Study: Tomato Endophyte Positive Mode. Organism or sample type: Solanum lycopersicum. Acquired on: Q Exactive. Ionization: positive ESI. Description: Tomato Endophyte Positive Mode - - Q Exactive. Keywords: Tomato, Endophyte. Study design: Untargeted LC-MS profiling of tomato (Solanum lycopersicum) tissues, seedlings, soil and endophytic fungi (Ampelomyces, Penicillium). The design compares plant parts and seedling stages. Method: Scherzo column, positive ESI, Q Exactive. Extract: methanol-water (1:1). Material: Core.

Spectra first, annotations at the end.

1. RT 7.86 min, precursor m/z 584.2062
+++ (33-100%): 147.0589 [C5H11N2OS+], 325.1000
++ (8-33%): 70.0655 [C4H8N+], 118.0322 [C4H8NOS+], 131.0453 [C4H7N2O3+], 149.0746 [C5H13N2OS+], 177.0331, 181.0465, 231.0438, 437.1536, 454.1432 [C15H28N5O7S2+]
+ (0-8%): 71.0608, 77.0059 [C2H5OS+], 84.0445 [C4H6NO+], 84.0809 [C5H10N+], 86.0966 [C5H12N+], 102.0916 [C5H12NO+], 123.1170, 130.0324 [C5H8NOS+], 130.0501 [C5H8NO3+], 155.0817, 181.0613, 185.0380, 199.0716 [C8H11N2O4+], 205.0467, 209.0052, 254.0631, 288.0646, 293.0989, 308.0727, 379.1112, 436.1330, 566.1968 [C21H36N5O9S2+ (H2O lost)]
2. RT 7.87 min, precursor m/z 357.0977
+++ (33-100%): 191.0341 [C10H7O4+], 237.0396 [C11H9O6+]
++ (8-33%): 163.0393 [C9H7O3+], 195.0290 [C9H7O5+], 219.0293 [C11H7O5+], 311.0910 [C18H15O5+ (CH2O2 lost)], 321.1164
+ (0-8%): 70.0655, 84.0810, 86.0966, 147.0442, 209.0449 [C10H9O5+], 339.1277
3. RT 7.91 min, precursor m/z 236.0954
+++ (33-100%): 73.0651 [C4H9O+], 87.0265 [C4H7S+], 97.0649 [C6H9O+], 115.0755 [C6H11O2+], 190.1228, 219.0691 [C9H15O4S+ (NH3 lost)]
++ (8-33%): 91.0544 [C7H7+], 101.0421 [C5H9S+], 119.0732 [C8H9N+•], 129.0370 [C6H9OS+], 236.0944 [C9H18NO4S+ precursor]
+ (0-8%): 73.0288, 76.0218 [C2H6NS+], 86.9901 [C3H3OS+], 105.0006 [C3H5O2S+], 120.0810, 172.0792 [C8H14NOS+ (CH2O2 + H2O lost)], 172.1116, 190.0894 [C8H16NO2S+ (CH2O2 lost)], 218.0847 [C9H16NO3S+ (H2O lost)]
4. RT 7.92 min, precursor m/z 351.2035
+++ (33-100%): 175.0393 [C10H7O3+], 207.0656 [C11H11O4+], 351.2033 [C17H27N4O4+ precursor]
++ (8-33%): 119.0494 [C8H7O+], 128.1184 [C6H14N3+], 147.0443 [C9H7O2+], 277.1546 [C15H21N2O3+ (C2H6N2O lost)]
+ (0-8%): 70.0655 [C4H8N+], 72.0812 [C4H10N+], 91.0544 [C7H7+], 114.1028 [C5H12N3+], 129.1025 [C6H13N2O+], 177.0549 [C10H9O3+], 202.1077 [C9H16NO4+], 278.1385 [C15H20NO4+ (C2H7N3 lost)], 295.1650 [C15H23N2O4+ (C2H4N2 lost)], 334.1764 [C17H24N3O4+ (NH3 lost)]
5. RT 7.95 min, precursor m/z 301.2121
+++ (33-100%): 142.1229 [C8H16NO+], 156.1386 [C9H18NO+]
++ (8-33%): 301.2119 [C15H29N2O4+ precursor]
+ (0-8%): 70.0655 [C4H8N+], 71.0733, 72.0811 [C4H10N+], 100.0758 [C5H10NO+], 124.1123 [C8H14N+], 148.0997
6. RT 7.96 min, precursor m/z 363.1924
+++ (33-100%): 147.0443 [C9H7O2+], 217.1551 [C10H21N2O3+]
++ (8-33%): 84.0810 [C5H10N+], 119.0493 [C8H7O+], 152.0569, 154.1229 [C9H16NO+], 230.1180 [C14H16NO2+], 363.1922 [C19H27N2O5+ precursor]
+ (0-8%): 86.0967 [C5H12N+], 91.0544, 130.0865 [C6H12NO2+], 199.1442, 200.1283 [C10H18NO3+]
7. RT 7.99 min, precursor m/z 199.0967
+++ (33-100%): 153.0549 [C8H9O3+ (C2H6O lost)]
++ (8-33%): 121.0650 [C8H9O+ (C2H6O3 lost)], 137.0600 [C8H9O2+ (C2H6O2 lost)], 149.0601 [C9H9O2+ (CH6O2 lost)], 181.0862 [C10H13O3+ (H2O lost)]
+ (0-8%): 72.0812, 86.0966, 93.0701 [C7H9+], 103.0543 [C8H7+ (C2H8O4 lost)], 107.0492, 123.0442, 135.0806 [C9H11O+ (CH2O2 + H2O lost)], 138.0313, 154.0865
8. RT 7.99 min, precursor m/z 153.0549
+++ (33-100%): 153.0546 [C8H9O3+ precursor]
++ (8-33%): 79.0545 [C6H7+ (C2H2O3 lost)], 81.0701 [C6H9+ (C2O3 lost)], 93.0700, 97.0286 [C5H5O2+ (C3H4O lost)], 107.0857, 110.0364 [C6H6O2+•], 111.0806, 135.1169, 138.0314 [C7H6O3+•]
+ (0-8%): 71.0496 [C4H7O+ (C4H2O2 lost)], 73.0652, 79.0181 [C5H3O+ (C3H6O2 lost)], 81.0337 [C5H5O+ (C3H4O2 lost)], 83.0129 [C4H3O2+ (C4H6O lost)], 83.0493 [C5H7O+ (C3H2O2 lost)], 91.0543 [C7H7+ (CH2O3 lost)], 95.0493 [C6H7O+ (C2H2O2 lost)], 95.0855, 97.0648 [C6H9O+ (C2O2 lost)], 107.0493 [C7H7O+ (CH2O2 lost)], 109.0647 [C7H9O+ (CO2 lost)], 109.1013, 111.0078 [C5H3O3+ (C3H6 lost)], 111.0440 [C6H7O2+ (C2H2O lost)], 125.0234 [C6H5O3+ (C2H4 lost)], 125.0597 [C7H9O2+ (CO lost)], 125.0960, 135.0442 [C8H7O2+ (H2O lost)], 135.0805

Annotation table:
1 (584.2062): C21H38N5O10S2+; most likely C21H37N5O10S2 as [M+H]+. No structure assigned. Likely class: Carboxylic acids and derivatives.
Ranked candidates for C21H37N5O10S2 [M+H]+: CC(C)(CO)C(O)C(=O)NCCC(=O)NCCSSCC(NC(=O)CCC(N)C(=O)O)C(=O)NCC(=O)O (in silico) 20%; other 80%
2 (357.0977): C19H17O7+; most likely C19H16O7 as [M+H]+. No structure assigned.
3 (236.0954): C9H18NO4S+; most likely C9H17NO4S as [M+H]+. No structure assigned. Likely class: Carboxylic acids and derivatives.
Ranked candidates for C9H17NO4S [M+H]+: 6-(2-amino-2-carboxyethyl)sulfanylhexanoic acid, NC(CSCCCCCC(=O)O)C(=O)O 45%; CCCC(CC(=O)O)SCC(N)C(=O)O (in silico) 4%; other 51%
4 (351.2035): C17H27N4O4+; most likely C17H26N4O4 as [M+H]+. No structure assigned. Likely class: Cinnamic acids and derivatives.
Ranked candidates for C17H26N4O4 [M+H]+: CNC(=N)NCCCCNC(=O)C=Cc1cc(OC)c(O)c(OC)c1 (in silico) 11%; other 89%
5 (301.2121): C15H29N2O4+; most likely C15H28N2O4 as [M+H]+. No structure assigned. Likely class: Carboxylic acids and derivatives.
6 (363.1924): C19H27N2O5+; most likely C19H26N2O5 as [M+H]+. No structure assigned. Likely class: Carboxylic acids and derivatives.
Ranked candidates for C19H26N2O5 [M+H]+: CCCC(=O)NC(CCCCNC(=O)C=Cc1ccc(O)cc1)C(=O)O (in silico) 19%; other 81%
7 (199.0967): C10H15O4+; most likely C10H14O4 as [M+H]+. No structure assigned. Likely class: Phenols.
8 (153.0549): Composition C8H9O3+; not identified further.
